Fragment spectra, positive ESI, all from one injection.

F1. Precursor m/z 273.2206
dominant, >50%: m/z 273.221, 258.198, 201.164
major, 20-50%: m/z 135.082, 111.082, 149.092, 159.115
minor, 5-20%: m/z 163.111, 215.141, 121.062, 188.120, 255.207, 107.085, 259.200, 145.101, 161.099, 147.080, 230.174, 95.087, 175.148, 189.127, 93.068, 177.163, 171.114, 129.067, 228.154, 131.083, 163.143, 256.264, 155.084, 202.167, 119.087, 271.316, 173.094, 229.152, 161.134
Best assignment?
Composition C19H29O+; not identified further. Eluted at 180 s.
Peak assignments: m/z 273.221 C19H29O+ precursor; m/z 215.141 C15H19O+; m/z 201.164 C15H21+; m/z 189.127 C13H17O+; m/z 177.163 C13H21+; m/z 175.148 C13H19+; m/z 163.111 C11H15O+; m/z 161.134 C12H17+; m/z 147.080 C10H11O+; m/z 145.101 C11H13+; m/z 135.082 C9H11O+; m/z 119.087 C9H11+; m/z 111.082 C7H11O+; m/z 107.085 C8H11+; m/z 95.087 C7H11+

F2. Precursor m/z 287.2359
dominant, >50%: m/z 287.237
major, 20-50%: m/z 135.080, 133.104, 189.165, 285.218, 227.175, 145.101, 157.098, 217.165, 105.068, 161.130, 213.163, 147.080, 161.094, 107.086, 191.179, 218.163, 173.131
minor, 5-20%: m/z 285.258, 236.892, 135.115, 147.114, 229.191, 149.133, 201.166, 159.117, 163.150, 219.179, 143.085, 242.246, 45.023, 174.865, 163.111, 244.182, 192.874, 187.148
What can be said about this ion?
Composition C20H31O+; not identified further. Eluted at 188 s.
Peak assignments: m/z 287.237 C20H31O+ precursor; m/z 213.163 C16H21+; m/z 201.166 C15H21+; m/z 191.179 C14H23+; m/z 189.165 C14H21+; m/z 187.148 C14H19+; m/z 173.131 C13H17+; m/z 163.150 C12H19+; m/z 163.111 C11H15O+; m/z 159.117 C12H15+; m/z 149.133 C11H17+; m/z 147.080 C10H11O+; m/z 145.101 C11H13+; m/z 143.085 C11H11+; m/z 135.080 C9H11O+; m/z 107.086 C8H11+; m/z 105.068 C8H9+

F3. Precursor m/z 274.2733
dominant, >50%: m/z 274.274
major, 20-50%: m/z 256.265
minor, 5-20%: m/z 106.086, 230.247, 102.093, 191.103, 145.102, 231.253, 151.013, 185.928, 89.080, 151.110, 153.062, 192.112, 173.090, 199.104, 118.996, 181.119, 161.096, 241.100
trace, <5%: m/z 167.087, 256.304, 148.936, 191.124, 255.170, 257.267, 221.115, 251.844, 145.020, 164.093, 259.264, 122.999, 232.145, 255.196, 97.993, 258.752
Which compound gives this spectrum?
Composition C16H36NO2+; not identified further. Eluted at 837 s.
Structure candidates, most likely first: Palmitic acid, CCCCCCCCCCCCCCCC(=O)O as [M+NH4]+, p=24%; Lauryldiethanolamine, CCCCCCCCCCCCN(CCO)CCO as [M+H]+, p=11%; something else, p=65%
Peak assignments: m/z 274.274 C16H36NO2+ precursor; m/z 256.265 C16H34NO+; m/z 230.247 C14H32NO+; m/z 106.086 C4H12NO2+; m/z 102.093 C5H12NO+

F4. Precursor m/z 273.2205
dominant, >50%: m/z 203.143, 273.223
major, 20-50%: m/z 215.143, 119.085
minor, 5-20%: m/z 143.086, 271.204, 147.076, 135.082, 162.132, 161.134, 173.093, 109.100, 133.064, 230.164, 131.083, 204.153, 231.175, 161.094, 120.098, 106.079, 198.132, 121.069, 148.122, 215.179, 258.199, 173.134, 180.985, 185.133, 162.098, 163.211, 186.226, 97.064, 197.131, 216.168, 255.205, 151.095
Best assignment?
Composition C19H29O+; not identified further. Eluted at 889 s.
Structure candidates for C19H28O [M+H]+, most likely first: CC(=O)c1cc2c(cc1C(C)C)C(C)(C)CCC2(C)C, p=15%; CCCc1cc2c(cc1C(C)=O)C(C)(C)CCC2(C)C, p=5%; something else, p=80%
Peak assignments: m/z 273.223 C19H29O+ precursor; m/z 231.175 C16H23O+; m/z 215.179 C16H23+; m/z 215.143 C15H19O+; m/z 203.143 C14H19O+; m/z 185.133 C14H17+; m/z 173.134 C13H17+; m/z 161.134 C12H17+; m/z 143.086 C11H11+; m/z 135.082 C9H11O+; m/z 133.064 C9H9O+; m/z 119.085 C9H11+; m/z 109.100 C8H13+; m/z 97.064 C6H9O+

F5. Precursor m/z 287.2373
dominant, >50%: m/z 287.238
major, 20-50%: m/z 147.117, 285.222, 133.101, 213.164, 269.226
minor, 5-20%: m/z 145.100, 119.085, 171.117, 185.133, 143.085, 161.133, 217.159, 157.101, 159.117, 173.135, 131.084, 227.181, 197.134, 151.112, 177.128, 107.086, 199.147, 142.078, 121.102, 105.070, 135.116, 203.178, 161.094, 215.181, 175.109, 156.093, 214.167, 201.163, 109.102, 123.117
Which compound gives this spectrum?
Composition C20H31O+; not identified further. Eluted at 1135 s.
Peak assignments: m/z 287.238 C20H31O+ precursor; m/z 269.226 C20H29+; m/z 227.181 C17H23+; m/z 217.159 C15H21O+; m/z 215.181 C16H23+; m/z 213.164 C16H21+; m/z 203.178 C15H23+; m/z 201.163 C15H21+; m/z 199.147 C15H19+; m/z 185.133 C14H17+; m/z 177.128 C12H17O+; m/z 171.117 C13H15+; m/z 161.133 C12H17+; m/z 159.117 C12H15+; m/z 157.101 C12H13+; m/z 151.112 C10H15O+; m/z 147.117 C11H15+; m/z 145.100 C11H13+; m/z 143.085 C11H11+; m/z 135.116 C10H15+; m/z 133.101 C10H13+; m/z 131.084 C10H11+; m/z 123.117 C9H15+; m/z 121.102 C9H13+; m/z 119.085 C9H11+; m/z 109.102 C8H13+; m/z 107.086 C8H11+; m/z 105.070 C8H9+

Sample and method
Mass spectrometer: maXis
Run type: blank
Dataset: Cave Bacteria Metabolic Profiling
Accession: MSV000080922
